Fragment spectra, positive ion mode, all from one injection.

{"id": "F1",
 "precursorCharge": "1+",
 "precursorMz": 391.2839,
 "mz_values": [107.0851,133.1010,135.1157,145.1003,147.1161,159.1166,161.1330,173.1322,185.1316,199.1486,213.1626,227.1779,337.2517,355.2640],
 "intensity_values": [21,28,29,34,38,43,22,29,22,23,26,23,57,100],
 "ion": ["C8H11+","C10H13+","C10H15+","C11H13+","C11H15+","C12H15+","C12H17+","C13H17+","C14H17+","C15H19+","C16H21+","C17H23+","C24H33O+ loss of 3 H2O","C24H35O2+ loss of 2 H2O"]}
-> Ion formula C24H39O4+; adduct and structure open. RT 5.0 min.

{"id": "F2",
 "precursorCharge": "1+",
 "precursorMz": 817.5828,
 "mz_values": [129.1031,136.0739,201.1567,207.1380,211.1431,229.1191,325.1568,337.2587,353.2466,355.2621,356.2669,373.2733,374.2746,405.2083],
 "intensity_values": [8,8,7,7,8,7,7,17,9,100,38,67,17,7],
 "ion": ["","","","C13H19O2+","","","C24H21O+","C17H37O6+","C24H33O2+","C24H35O2+","","C24H37O3+","","C19H33O9+"]}
-> Ion formula C48H81O10+; adduct and structure open. RT 4.8 min.

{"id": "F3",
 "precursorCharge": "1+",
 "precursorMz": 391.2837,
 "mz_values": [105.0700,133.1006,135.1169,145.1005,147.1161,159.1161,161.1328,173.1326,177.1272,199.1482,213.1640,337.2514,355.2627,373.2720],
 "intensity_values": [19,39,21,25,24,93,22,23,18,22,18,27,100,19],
 "ion": ["C8H9+","C10H13+","C10H15+","C11H13+","C11H15+","C12H15+","C12H17+","C13H17+","C12H17O+","C15H19+","C16H21+","C24H33O+ loss of 3 H2O","C24H35O2+ loss of 2 H2O","C24H37O3+ loss of H2O"]}
-> Ion formula C24H39O4+; adduct and structure open. Likely class: Steroids and steroid derivatives. RT 5.0 min.

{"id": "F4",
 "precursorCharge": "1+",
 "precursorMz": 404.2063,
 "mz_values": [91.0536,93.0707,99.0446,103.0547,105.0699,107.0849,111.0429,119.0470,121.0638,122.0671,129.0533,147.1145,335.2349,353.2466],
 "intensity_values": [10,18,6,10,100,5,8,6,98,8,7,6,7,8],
 "ion": ["C7H7+","","C5H7O2+","C8H7+","C8H9+","C8H11+","C6H7O2+","","C8H9O+","","C6H9O3+","","",""]}
-> Likely formula C22H26O6 ([M+NH4]+, ion C22H30NO6+). RT 5.3 min.
Structure candidates for C22H26O6 [M+NH4]+, most likely first: Cc1ccc(C2OC3COC(c4ccc(C)cc4)OC3C(C(O)CO)O2)cc1 46% | Cc1ccc(C2OCC(C(O)C(O)C3COC(c4ccc(C)cc4)O3)O2)cc1 8% | Cc1ccccc1C1OC2COC(c3ccccc3C)OC2C(C(O)CO)O1 5% | Cc1ccc(C2OCC(C3OC(c4ccc(C)cc4)OC3C(O)CO)O2)cc1 5% | not listed 36%

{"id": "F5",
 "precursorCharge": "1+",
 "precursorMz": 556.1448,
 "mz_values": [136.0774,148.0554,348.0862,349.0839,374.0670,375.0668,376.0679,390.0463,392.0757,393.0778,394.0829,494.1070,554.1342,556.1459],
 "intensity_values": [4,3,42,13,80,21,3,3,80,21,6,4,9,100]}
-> Formula only (level 4): C26H18FN9O5, [M+H]+. RT 3.6 min.

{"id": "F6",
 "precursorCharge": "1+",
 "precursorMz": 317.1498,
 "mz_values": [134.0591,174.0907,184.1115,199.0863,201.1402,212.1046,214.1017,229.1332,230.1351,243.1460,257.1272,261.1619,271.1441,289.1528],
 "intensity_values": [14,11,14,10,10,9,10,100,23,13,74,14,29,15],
 "ion": ["C8H8NO+","C11H12NO+","C13H14N+","C12H11N2O+","","","","C14H17N2O+ loss of C3H4O3","","","C15H17N2O2+ loss of C2H4O2","","C16H19N2O2+ loss of CH2O2","C16H21N2O3+ loss of CO"]}
-> Likely formula C17H20N2O4 ([M+H]+, ion C17H21N2O4+). RT 3.9 min.

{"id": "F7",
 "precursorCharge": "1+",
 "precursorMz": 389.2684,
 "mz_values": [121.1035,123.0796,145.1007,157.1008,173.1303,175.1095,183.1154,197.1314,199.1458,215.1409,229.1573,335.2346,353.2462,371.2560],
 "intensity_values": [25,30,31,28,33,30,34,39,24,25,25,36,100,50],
 "ion": ["","C8H11O+","C11H13+","C12H13+","","","C14H15+","C15H17+","","C15H19O+","C16H21O+","C24H31O+ loss of 3 H2O","C24H33O2+ loss of 2 H2O","C24H35O3+ loss of H2O"]}
-> Ion formula C24H37O4+; adduct and structure open. Likely class: Steroids and steroid derivatives. RT 4.0 min.

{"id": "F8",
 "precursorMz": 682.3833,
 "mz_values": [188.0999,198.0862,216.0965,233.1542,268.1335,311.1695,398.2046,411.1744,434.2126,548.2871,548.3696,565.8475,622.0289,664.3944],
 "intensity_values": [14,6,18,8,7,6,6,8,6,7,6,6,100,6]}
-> Unassigned. RT 4.1 min.

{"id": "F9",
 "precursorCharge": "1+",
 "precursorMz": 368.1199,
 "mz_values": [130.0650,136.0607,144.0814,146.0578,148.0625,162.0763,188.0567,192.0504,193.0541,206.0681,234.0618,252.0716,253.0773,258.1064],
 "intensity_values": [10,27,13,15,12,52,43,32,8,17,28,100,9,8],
 "ion": ["C9H8N+","","C10H10N+","","C8H8N2O+•","","C8H6N5O+","","","C10H10N2O3+•","C9H8N5O3+","C9H10N5O4+","","C10H16N3O5+"]}
-> Likely formula C14H17N5O7 ([M+H]+, ion C14H18N5O7+). RT 0.7 min.
Structure candidates for C14H17N5O7 [M+H]+, most likely first: O=C(O)CC(Nc1ncnc2c1ncn2C1CC(O)C(CO)O1)C(=O)O (in silico) 21% | not listed 79%

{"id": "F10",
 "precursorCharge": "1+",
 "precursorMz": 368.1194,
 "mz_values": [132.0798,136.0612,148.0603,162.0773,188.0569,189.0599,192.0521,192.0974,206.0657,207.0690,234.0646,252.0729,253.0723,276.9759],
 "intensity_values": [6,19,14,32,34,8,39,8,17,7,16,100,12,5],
 "ion": ["C9H10N+","C5H6N5+","","C7H8N5+","C8H6N5O+","","","C6H14N3O4+","","","","C9H10N5O4+","C13H9N4O2+",""]}
-> Likely formula C14H17N5O7 ([M+H]+, ion C14H18N5O7+). RT 0.7 min.
Structure candidates for C14H17N5O7 [M+H]+, most likely first: O=C(O)CC(Nc1ncnc2c1ncn2C1CC(O)C(CO)O1)C(=O)O (in silico) 22% | not listed 78%

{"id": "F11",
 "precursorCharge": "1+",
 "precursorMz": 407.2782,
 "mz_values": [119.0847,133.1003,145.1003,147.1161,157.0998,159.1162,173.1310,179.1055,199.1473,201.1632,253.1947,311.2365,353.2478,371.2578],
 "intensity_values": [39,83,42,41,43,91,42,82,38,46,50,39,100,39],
 "ion": ["C9H11+","C10H13+","C11H13+","C11H15+","C12H13+","C12H15+","C13H17+","C11H15O2+","C15H19+","C15H21+","","C22H31O+ loss of C2H8O4","C24H33O2+ loss of 3 H2O","C24H35O3+ loss of 2 H2O"]}
-> Ion formula C24H39O5+; adduct and structure open. RT 4.2 min.

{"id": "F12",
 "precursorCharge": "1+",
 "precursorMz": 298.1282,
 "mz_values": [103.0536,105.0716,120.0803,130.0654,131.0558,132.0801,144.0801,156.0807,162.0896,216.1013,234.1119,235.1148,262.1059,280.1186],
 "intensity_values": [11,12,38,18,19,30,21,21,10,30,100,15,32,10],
 "ion": ["C8H7+","","C8H10N+","C9H8N+","","C9H10N+","C10H10N+","C11H10N+","","C13H14NO2+ loss of CH6O4","C13H16NO3+ loss of CH2O2 + H2O","","C14H16NO4+ loss of 2 H2O","C14H18NO5+ loss of H2O"]}
-> Likely formula C14H19NO6 ([M+H]+, ion C14H20NO6+). RT 0.5 min.
Structure candidates for C14H19NO6 [M+H]+, most likely first: O=C(O)C(Cc1ccccc1)NCC1(O)OCC(O)C1O 28% | O=CC(NC(Cc1ccccc1)C(=O)O)C(O)C(O)CO (in silico) 5% | O=C(O)C(Cc1ccccc1)N=CC(O)C(O)C(O)CO (in silico) 3% | not listed 64%

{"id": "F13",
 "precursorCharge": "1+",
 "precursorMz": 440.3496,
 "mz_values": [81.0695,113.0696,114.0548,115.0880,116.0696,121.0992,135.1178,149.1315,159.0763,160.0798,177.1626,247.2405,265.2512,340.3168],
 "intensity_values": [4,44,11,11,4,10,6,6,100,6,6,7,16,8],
 "ion": ["C6H9+","C5H9N2O+","C5H8NO2+","","C5H10NO2+","","","C11H17+","C6H11N2O3+","","C13H21+","C18H31+","C18H33O+",""]}
-> Tentative: FA 18:1 amide of citrulline (C24H45N3O4, [M+H]+). Double-bond position and branching are not determined. RT 7.0 min.

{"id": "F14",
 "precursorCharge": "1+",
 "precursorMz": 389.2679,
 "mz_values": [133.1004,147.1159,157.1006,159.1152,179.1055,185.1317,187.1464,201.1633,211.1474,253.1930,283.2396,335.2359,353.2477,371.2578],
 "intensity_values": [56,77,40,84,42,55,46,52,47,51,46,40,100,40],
 "ion": ["C10H13+","C11H15+","C12H13+","C12H15+","C11H15O2+","C14H17+","C14H19+","C15H21+","C16H19+","C19H25+","C21H31+","C24H31O+ loss of 3 H2O","C24H33O2+ loss of 2 H2O","C24H35O3+ loss of H2O"]}
-> Ion formula C24H37O4+; adduct and structure open. RT 4.2 min.

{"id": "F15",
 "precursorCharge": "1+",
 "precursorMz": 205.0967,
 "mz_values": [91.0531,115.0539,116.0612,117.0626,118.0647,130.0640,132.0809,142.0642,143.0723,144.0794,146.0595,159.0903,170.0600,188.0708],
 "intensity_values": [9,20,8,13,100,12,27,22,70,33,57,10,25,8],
 "ion": ["C7H7+","C9H7+ loss of C2H6N2O2","","","C8H8N+ (piece *c1c[nH]c2ccccc12)","C9H8N+ indolylmethyl (quinolinium)","C9H10N+ (piece *Cc1c[nH]c2ccccc12)","C10H8N+ loss of CH5NO2","C10H9N+•","C10H10N+ loss of CH3NO2","C9H8NO+ loss of C2H5NO","C10H11N2+ tryptophan immonium","C11H8NO+ loss of H2O + NH3","C11H10NO2+ loss of NH3"]}
-> Tryptophan, C11H12N2O2, [M+H]+, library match (level 2). SMILES NC(Cc1c[nH]c2ccccc12)C(=O)O. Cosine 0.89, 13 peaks. RT 0.8 min.

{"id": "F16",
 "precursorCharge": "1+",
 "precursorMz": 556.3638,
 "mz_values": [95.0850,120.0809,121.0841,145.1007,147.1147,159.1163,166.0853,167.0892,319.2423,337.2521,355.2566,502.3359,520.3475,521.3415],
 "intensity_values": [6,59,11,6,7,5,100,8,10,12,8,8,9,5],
 "ion": ["C7H11+","C8H10N+","","C11H13+","","C12H15+","C9H12NO2+","","C24H31+","C24H33O+","","","",""]}
-> [M+H]+ of C33H49NO6: Phe-CA, CC(CCC(=O)NC(Cc1ccccc1)C(=O)O)C1CCC2C3C(O)CC4CC(O)CCC4(C)C3CC(O)C12C, or an isomer much like it. RT 5.3 min.

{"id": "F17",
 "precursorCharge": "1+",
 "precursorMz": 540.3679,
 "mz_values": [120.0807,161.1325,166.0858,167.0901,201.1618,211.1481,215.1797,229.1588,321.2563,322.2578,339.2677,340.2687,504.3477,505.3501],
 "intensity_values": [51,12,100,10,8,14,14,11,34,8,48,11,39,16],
 "ion": ["C8H10N+","C12H17+","C9H12NO2+","","C15H21+","C16H19+","C16H23+","C16H21O+","C24H33+","","C24H35O+","","C33H46NO3+ loss of 2 H2O",""]}
-> C33H49NO5, seen as [M+H]+. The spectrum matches Phe-DCA, CC(CCC(=O)NC(Cc1ccccc1)C(=O)O)C1CCC2C3CCC4CC(O)CCC4(C)C3CC(O)C12C (MSI level 2). Alternative with the same formula: Phenylalanine conjugated chenodeoxycholic acid (CC(CCC(=O)NC(Cc1ccccc1)C(=O)O)C1CCC2C3C(O)CC4CC(O)CCC4(C)C3CCC12C). RT 6.3 min.

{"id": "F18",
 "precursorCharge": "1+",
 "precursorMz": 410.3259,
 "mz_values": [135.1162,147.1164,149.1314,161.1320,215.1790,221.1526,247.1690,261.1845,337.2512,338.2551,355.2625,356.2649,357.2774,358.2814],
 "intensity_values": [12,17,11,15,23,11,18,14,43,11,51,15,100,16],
 "ion": ["C10H15+","C11H15+","C11H17+","C12H17+","C16H23+","C14H21O2+","","","","","","","C24H37O2+ loss of 2 H2O + NH3",""]}
-> [M+NH4]+ of C24H40O4: Deoxycholic acid, CC(CCC(=O)O)C1CCC2C3CCC4CC(O)CCC4(C)C3CC(O)C12C, or an isomer much like it. RT 6.0 min.
Structure candidates for C24H40O4 [M+NH4]+, most likely first: Deoxycholic acid, CC(CCC(=O)O)C1CCC2C3CCC4CC(O)CCC4(C)C3CC(O)C12C 15% | Hyodeoxycholic acid, CC(CCC(=O)O)C1CCC2C3CC(O)C4CC(O)CCC4(C)C3CCC12C 11% | ChenoDeoxyCholic acid, CC(CCC(=O)O)C1CCC2C3C(O)CC4CC(O)CCC4(C)C3CCC12C 7% | CC1CCC2(C)C(C1)CC(O)C1C3CCC(C(C)CCC(=O)O)C3C(O)CC12 6% | CC(CCC(=O)O)C1CCC2C3CCC4CC(O)CCC4(C)C3C(O)CC12C 4% | not listed 57%

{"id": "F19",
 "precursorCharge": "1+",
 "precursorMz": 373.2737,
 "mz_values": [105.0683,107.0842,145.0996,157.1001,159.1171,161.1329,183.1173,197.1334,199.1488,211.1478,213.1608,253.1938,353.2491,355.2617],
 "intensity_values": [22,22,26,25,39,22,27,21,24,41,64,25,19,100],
 "ion": ["","C8H11+","C11H13+","C12H13+","C12H15+","C12H17+","C14H15+","","C15H19+","C16H19+","","C19H25+","","C24H35O2+ loss of H2O"]}
-> [M+H-2H2O]+ of C24H40O5: cholic acid, CC(CCC(=O)O)C1CCC2C3C(O)CC4CC(O)CCC4(C)C3CC(O)C12C, or an isomer much like it. Likely class: Steroids and steroid derivatives. RT 4.5 min.
Structure candidates for C24H40O5 [M+H-2H2O]+, most likely first: cholic acid, CC(CCC(=O)O)C1CCC2C3C(O)CC4CC(O)CCC4(C)C3CC(O)C12C 30% | 6a,12a-Dihydroxylithocholic acid, CC(CCC(=O)O)C1CCC2C3CC(O)C4CC(O)CCC4(C)C3CC(O)C12C 6% | CC(CCC(=O)O)C1CCC2C3C(O)CC4CC(O)CCC4(C)C3C(O)CC12C 5% | CC(CCC(=O)O)C1CC2C3C(O)CC4CC(O)CCC4(C)C3CC(O)C2(C)C1 4% | not listed 55%

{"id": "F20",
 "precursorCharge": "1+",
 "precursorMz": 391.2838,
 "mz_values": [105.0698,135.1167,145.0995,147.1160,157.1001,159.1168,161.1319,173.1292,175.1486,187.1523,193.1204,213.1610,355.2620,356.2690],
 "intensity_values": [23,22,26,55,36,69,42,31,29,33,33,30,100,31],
 "ion": ["C8H9+","C10H15+","","C11H15+","C12H13+","C12H15+","C12H17+","","C13H19+","","C12H17O2+","","C24H35O2+ loss of 2 H2O","C24H36O2+•"]}
-> Ion formula C24H39O4+; adduct and structure open. RT 4.8 min.

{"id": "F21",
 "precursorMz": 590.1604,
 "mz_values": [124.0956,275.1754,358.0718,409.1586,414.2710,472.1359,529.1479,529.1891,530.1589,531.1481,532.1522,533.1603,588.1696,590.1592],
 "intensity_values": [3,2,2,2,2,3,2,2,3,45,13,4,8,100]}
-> No confident match or formula. RT 5.3 min.

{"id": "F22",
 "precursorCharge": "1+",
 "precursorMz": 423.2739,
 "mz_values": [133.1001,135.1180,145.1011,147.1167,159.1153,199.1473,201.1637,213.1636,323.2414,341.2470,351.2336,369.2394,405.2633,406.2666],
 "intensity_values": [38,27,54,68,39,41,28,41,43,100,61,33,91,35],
 "ion": ["C10H13+","","C11H13+","C11H15+","C12H15+","C15H19+","C15H21+","C16H21+","C16H35O6+","C23H33O2+ loss of CH6O4","","C24H33O3+ loss of 3 H2O","C24H37O5+ loss of H2O",""]}
-> Likely formula C24H38O6 ([M+H]+, ion C24H39O6+). RT 5.1 min.

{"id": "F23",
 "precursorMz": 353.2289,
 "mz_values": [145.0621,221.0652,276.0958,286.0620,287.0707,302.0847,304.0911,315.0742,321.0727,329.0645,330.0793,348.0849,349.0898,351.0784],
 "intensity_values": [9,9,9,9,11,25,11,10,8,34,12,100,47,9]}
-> Unknown. RT 4.7 min.

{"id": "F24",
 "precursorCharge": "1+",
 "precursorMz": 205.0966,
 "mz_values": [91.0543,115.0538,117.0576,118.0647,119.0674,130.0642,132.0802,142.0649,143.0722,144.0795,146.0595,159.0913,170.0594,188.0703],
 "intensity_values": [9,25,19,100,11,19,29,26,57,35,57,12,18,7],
 "ion": ["C7H7+","C9H7+ loss of C2H6N2O2","C8H7N+•","C8H8N+ (piece *c1c[nH]c2ccccc12)","","C9H8N+ indolylmethyl (quinolinium)","C9H10N+ (piece *Cc1c[nH]c2ccccc12)","C10H8N+ loss of CH5NO2","C10H9N+•","C10H10N+ loss of CH3NO2","C9H8NO+ loss of C2H5NO","C10H11N2+ tryptophan immonium","C11H8NO+ loss of H2O + NH3","C11H10NO2+ loss of NH3"]}
-> [M+H]+, C11H12N2O2, NC(Cc1c[nH]c2ccccc12)C(=O)O, Tryptophan [level 2]. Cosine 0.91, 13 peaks. RT 0.9 min.

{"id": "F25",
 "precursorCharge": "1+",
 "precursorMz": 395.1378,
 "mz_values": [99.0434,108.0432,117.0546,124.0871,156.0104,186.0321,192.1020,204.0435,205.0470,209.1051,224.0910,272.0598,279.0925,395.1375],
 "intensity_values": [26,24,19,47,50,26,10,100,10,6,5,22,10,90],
 "ion": ["C5H7O2+","C6H6NO+","C5H9O3+","C6H10N3+","C6H6NO2S+","","C11H14NO2+","","","C6H17N4O2S+","C11H14NO4+","C14H12N2O2S+•","","C17H23N4O5S+ precursor"]}
-> Likely formula C17H22N4O5S ([M+H]+, ion C17H23N4O5S+). RT 2.7 min.
Structure candidates for C17H22N4O5S [M+H]+, most likely first: Cc1cc(C)nc(NS(=O)(=O)c2ccc(NC3CC(O)C(CO)O3)cc2)n1 (in silico) 17% | not listed 83%

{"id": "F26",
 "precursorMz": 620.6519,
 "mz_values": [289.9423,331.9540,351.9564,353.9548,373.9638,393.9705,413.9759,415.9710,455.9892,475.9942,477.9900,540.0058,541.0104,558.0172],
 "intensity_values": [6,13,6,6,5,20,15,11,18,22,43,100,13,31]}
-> Unknown. RT 3.2 min.

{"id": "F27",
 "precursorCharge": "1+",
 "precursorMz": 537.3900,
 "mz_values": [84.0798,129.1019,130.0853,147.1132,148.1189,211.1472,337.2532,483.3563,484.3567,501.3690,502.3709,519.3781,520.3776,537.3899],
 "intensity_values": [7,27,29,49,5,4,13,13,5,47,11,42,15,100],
 "ion": ["C5H10N+","C6H13N2O+","C6H12NO2+","C6H15N2O2+","","C16H19+","","C30H47N2O3+ loss of 3 H2O","","C30H49N2O4+ loss of 2 H2O","","C30H51N2O5+ loss of H2O","","C30H53N2O6+ precursor"]}
-> Likely formula C30H52N2O6 ([M+H]+, ion C30H53N2O6+). RT 4.0 min.

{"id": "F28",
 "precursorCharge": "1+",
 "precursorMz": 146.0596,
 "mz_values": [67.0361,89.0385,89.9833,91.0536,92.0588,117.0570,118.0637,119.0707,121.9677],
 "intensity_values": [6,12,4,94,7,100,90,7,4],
 "ion": ["","C7H5+ loss of C2H3NO","","C7H7+ loss of C2HNO","","C8H7N+•","C8H8N+ loss of CO","",""]}
-> Ion formula C9H8NO+; adduct and structure open. RT 3.1 min.

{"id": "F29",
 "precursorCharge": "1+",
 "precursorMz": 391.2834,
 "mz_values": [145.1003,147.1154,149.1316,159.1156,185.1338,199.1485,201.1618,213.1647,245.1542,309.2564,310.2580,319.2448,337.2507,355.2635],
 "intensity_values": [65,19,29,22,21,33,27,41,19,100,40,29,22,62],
 "ion": ["C11H13+","C11H15+","C11H17+","C12H15+","","C15H19+","C15H21+","","C16H21O2+","C23H33+ loss of CH6O4","","","C24H33O+ loss of 3 H2O","C24H35O2+ loss of 2 H2O"]}
-> Formula C24H38O4, ion [M+H]+. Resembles 12-Ketolithocholic acid (CC(CCC(=O)O)C1CCC2C3CCC4CC(O)CCC4(C)C3CC(=O)C12C) but not peak for peak; possibly an isomer. RT 5.6 min.

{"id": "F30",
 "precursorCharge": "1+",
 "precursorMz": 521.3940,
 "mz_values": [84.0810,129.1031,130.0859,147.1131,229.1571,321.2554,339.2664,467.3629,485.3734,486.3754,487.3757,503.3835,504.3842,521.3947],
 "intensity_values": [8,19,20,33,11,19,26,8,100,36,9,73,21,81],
 "ion": ["C5H10N+","","C6H12NO2+ (piece *C(CCCCN)C(=O)O)","C6H15N2O2+ (piece *NC(CCCCN)C(=O)O)","C16H21O+","","","C30H47N2O2+ loss of 3 H2O","C30H49N2O3+ loss of 2 H2O","","","C30H51N2O4+ loss of H2O","","C30H53N2O5+ precursor"]}
-> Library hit: Lys-DCA; C30H52N2O5; [M+H]+; CC(CCC(=O)NC(CCCCN)C(=O)O)C1CCC2C3CCC4CC(O)CCC4(C)C3CC(O)C12C. RT 4.8 min.

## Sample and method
Organism or sample type: Mus musculus
Mass spectrometer: impact
Method: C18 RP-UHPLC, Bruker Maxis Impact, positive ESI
Material: caecum tissue
Extract: methanol-water (1:1)
Health: healthy
Study: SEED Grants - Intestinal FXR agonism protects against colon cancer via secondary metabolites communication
Tags: SEED Grants, Mouse, GNPS, Metabolomics
Accession: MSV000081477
